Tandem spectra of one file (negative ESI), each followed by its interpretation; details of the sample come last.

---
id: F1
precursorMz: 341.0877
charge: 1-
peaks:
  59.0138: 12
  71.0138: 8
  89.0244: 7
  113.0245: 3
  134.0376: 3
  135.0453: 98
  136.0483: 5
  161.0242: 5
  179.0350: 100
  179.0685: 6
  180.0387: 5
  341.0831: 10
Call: Likely formula C15H18O9 ([M-H]-, ion C15H17O9-). (p = 0.99). CE 27.5.

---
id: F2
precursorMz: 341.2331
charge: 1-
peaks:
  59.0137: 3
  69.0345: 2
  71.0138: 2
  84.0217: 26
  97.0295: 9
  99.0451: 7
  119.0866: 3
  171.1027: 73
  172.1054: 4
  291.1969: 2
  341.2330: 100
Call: Likely formula C19H34O5 ([M-H]-, ion C19H33O5-). Class: Fatty Acyls. (p = 0.99). CE 27.5.

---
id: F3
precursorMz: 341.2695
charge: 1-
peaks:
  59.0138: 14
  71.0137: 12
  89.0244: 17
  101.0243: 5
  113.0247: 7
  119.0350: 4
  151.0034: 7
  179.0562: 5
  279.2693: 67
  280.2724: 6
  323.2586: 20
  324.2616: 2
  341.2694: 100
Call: Likely formula C20H38O4 ([M-H]-, ion C20H37O4-). (p = 0.93). CE 27.5.
Chance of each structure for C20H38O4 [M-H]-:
- 28% Eicosanedioic acid, O=C(O)CCCCCCCCCCCCCCCCCCC(=O)O
- 8% 2,6,10,14-tetramethylhexadecanedioic acid, CC(CCCC(C)CCCC(C)C(=O)O)CCCC(C)CC(=O)O
- 64% something else

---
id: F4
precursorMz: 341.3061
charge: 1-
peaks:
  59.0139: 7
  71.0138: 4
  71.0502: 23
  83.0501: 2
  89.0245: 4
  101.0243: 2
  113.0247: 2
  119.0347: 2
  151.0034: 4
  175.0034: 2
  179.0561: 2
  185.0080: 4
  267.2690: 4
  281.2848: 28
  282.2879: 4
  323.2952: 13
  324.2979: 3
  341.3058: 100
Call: Ion formula C21H41O3-; adduct and structure open. (p = 1.00). CE 27.5.

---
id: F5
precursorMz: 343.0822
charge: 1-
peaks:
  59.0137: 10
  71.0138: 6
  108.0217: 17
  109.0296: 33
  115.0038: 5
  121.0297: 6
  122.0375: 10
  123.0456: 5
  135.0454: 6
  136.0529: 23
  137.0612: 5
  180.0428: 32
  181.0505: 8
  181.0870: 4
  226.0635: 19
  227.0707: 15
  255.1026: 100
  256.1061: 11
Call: Likely formula C18H16O7 ([M-H]-, ion C18H15O7-). (p = 0.97). CE 27.5.

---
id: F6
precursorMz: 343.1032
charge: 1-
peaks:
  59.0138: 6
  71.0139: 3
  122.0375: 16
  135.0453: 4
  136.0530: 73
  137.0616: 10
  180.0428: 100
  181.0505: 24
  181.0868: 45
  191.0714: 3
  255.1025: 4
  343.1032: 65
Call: Likely formula C15H20O9 ([M-H]-, ion C15H19O9-). Class: Organooxygen compounds. (p = 0.99). CE 27.5.
Chance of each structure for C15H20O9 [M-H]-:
- 16% O=C(O)CCc1cc(O)ccc1OC1OC(CO)C(O)C(O)C1O (in silico)
- 3% O=C(O)CCc1cc(OC2OC(CO)C(O)C(O)C2O)ccc1O (in silico)
- 81% something else

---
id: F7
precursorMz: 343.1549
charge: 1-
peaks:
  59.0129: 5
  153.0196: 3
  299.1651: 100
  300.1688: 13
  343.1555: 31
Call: Likely formula C20H24O5 ([M-H]-, ion C20H23O5-). (p = 0.92). CE 27.5.
Chance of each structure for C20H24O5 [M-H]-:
- 12% Galdosol, CC(C)c1cc2c(c(O)c1O)C13CCCC(C)(C)C1C(OC3=O)C2=O
- 88% something else

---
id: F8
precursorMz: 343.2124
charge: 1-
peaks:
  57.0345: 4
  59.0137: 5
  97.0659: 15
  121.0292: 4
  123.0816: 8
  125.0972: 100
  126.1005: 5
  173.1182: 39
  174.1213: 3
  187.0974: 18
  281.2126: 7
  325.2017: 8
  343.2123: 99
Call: Likely formula C18H32O6 ([M-H]-, ion C18H31O6-). (p = 0.99). CE 27.5.
Chance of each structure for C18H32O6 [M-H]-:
- 19% O=C(O)CCCCCCCCOC(=O)CCCCCCCC(=O)O (in silico)
- 81% something else

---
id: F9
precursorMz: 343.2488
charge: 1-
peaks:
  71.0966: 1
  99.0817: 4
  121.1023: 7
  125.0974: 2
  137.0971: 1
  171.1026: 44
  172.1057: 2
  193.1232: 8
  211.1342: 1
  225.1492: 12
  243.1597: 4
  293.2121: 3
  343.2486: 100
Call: Likely formula C19H36O5 ([M-H]-, ion C19H35O5-). Class: Fatty Acyls. (p = 0.99). CE 27.5.
Chance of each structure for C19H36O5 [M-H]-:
- 30% 9,13-dihydroxy-12-methoxyoctadec-10-enoic acid, CCCCCC(O)C(C=CC(O)CCCCCCCC(=O)O)OC
- 5% 9,13-dihydroxy-10-methoxyoctadec-11-enoic acid, CCCCCC(O)C=CC(OC)C(O)CCCCCCCC(=O)O
- 4% 12,13-dihydroxy-11-methoxy-9-octadecenoic acid, CCCCCC(O)C(O)C(C=CCCCCCCCC(=O)O)OC
- 61% something else

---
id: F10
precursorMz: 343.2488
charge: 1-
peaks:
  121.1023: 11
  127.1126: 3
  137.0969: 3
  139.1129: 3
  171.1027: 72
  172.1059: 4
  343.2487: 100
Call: Likely formula C19H36O5 ([M-H]-, ion C19H35O5-). Class: Fatty Acyls. (p = 0.98). CE 27.5.
Chance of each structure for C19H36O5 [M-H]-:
- 30% 9,13-dihydroxy-10-methoxyoctadec-11-enoic acid, CCCCCC(O)C=CC(OC)C(O)CCCCCCCC(=O)O
- 6% 9,12-dihydroxy-13-methoxyoctadec-10-enoic acid, CCCCCC(OC)C(O)C=CC(O)CCCCCCCC(=O)O
- 5% 9,13-dihydroxy-12-methoxyoctadec-10-enoic acid, CCCCCC(O)C(C=CC(O)CCCCCCCC(=O)O)OC
- 59% something else

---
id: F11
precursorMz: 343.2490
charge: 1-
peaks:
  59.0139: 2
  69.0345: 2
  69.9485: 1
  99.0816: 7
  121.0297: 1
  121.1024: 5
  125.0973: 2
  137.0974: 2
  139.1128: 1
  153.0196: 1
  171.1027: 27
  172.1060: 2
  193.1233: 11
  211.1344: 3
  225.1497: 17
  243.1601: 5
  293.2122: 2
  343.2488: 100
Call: Likely formula C19H36O5 ([M-H]-, ion C19H35O5-). Class: Fatty Acyls. (p = 1.00). CE 27.5.
Chance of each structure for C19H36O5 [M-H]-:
- 30% 9,13-dihydroxy-12-methoxyoctadec-10-enoic acid, CCCCCC(O)C(C=CC(O)CCCCCCCC(=O)O)OC
- 5% 9,13-dihydroxy-10-methoxyoctadec-11-enoic acid, CCCCCC(O)C=CC(OC)C(O)CCCCCCCC(=O)O
- 4% 12,13-dihydroxy-11-methoxy-9-octadecenoic acid, CCCCCC(O)C(O)C(C=CCCCCCCCC(=O)O)OC
- 61% something else

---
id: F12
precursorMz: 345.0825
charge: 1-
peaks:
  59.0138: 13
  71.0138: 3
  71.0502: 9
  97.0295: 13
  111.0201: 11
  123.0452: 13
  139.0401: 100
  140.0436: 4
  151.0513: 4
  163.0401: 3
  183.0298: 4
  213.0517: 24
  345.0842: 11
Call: Likely formula C14H18O10 ([M-H]-, ion C14H17O10-). Class: Organooxygen compounds. (p = 0.96). CE 27.5.

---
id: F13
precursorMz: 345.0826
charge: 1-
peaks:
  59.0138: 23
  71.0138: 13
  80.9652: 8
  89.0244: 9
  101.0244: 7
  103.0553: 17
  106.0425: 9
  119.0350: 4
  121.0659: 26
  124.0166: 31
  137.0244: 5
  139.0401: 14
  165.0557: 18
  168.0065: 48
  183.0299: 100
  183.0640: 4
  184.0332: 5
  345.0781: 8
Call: Likely formula C14H18O10 ([M-H]-, ion C14H17O10-). Class: Tannins. (p = 0.96). CE 27.5.

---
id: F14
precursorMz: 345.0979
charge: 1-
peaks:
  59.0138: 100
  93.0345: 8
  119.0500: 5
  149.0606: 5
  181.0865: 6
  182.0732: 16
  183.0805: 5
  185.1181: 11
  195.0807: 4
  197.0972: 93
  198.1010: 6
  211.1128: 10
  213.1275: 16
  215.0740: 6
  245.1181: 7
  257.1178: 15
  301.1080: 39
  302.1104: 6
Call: Ion formula C18H17O7-; adduct and structure open. (p = 0.99). CE 27.5.

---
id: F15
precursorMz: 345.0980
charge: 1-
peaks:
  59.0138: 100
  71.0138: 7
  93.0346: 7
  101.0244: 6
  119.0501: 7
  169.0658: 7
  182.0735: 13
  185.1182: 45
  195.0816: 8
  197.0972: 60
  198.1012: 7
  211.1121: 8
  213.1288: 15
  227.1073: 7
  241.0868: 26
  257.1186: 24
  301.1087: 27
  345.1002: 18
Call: Ion formula C18H17O7-; adduct and structure open. (p = 0.99). CE 27.5.

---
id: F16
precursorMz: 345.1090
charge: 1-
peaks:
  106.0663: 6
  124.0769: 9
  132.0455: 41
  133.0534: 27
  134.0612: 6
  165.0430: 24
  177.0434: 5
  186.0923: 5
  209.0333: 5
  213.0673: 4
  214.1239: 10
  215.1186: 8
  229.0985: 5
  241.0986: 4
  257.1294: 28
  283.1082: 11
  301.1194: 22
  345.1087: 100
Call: Likely formula C17H18N2O6 ([M-H]-, ion C17H17N2O6-). (p = 0.98). CE 27.5.

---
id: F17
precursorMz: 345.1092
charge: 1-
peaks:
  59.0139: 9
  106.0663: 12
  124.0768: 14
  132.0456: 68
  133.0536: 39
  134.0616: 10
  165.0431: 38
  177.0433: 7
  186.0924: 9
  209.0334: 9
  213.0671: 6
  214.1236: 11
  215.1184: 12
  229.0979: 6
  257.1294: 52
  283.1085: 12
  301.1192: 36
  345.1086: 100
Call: Likely formula C17H18N2O6 ([M-H]-, ion C17H17N2O6-). (p = 0.98). CE 27.5.

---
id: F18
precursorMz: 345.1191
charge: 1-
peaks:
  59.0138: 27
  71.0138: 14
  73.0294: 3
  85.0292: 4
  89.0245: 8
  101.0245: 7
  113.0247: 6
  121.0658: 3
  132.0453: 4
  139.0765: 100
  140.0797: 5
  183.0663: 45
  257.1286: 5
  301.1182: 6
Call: Likely formula C15H22O9 ([M-H]-, ion C15H21O9-). (p = 0.97). CE 27.5.

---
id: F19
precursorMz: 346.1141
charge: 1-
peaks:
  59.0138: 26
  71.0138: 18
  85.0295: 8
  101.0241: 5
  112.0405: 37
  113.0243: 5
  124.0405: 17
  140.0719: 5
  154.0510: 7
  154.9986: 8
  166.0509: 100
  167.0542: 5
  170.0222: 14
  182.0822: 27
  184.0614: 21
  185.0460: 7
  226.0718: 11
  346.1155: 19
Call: Likely formula C14H21NO9 ([M-H]-, ion C14H20NO9-). (p = 0.95). CE 27.5.

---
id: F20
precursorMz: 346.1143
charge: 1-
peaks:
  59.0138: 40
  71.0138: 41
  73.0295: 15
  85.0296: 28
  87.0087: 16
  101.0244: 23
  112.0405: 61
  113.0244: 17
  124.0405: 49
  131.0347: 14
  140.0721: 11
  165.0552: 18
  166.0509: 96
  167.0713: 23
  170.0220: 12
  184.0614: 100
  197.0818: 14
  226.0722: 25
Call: Likely formula C14H21NO9 ([M-H]-, ion C14H20NO9-). (p = 0.96). CE 27.5.

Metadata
Source given for the study: Euonymus alatus
Instrument: Q Exactive
Project: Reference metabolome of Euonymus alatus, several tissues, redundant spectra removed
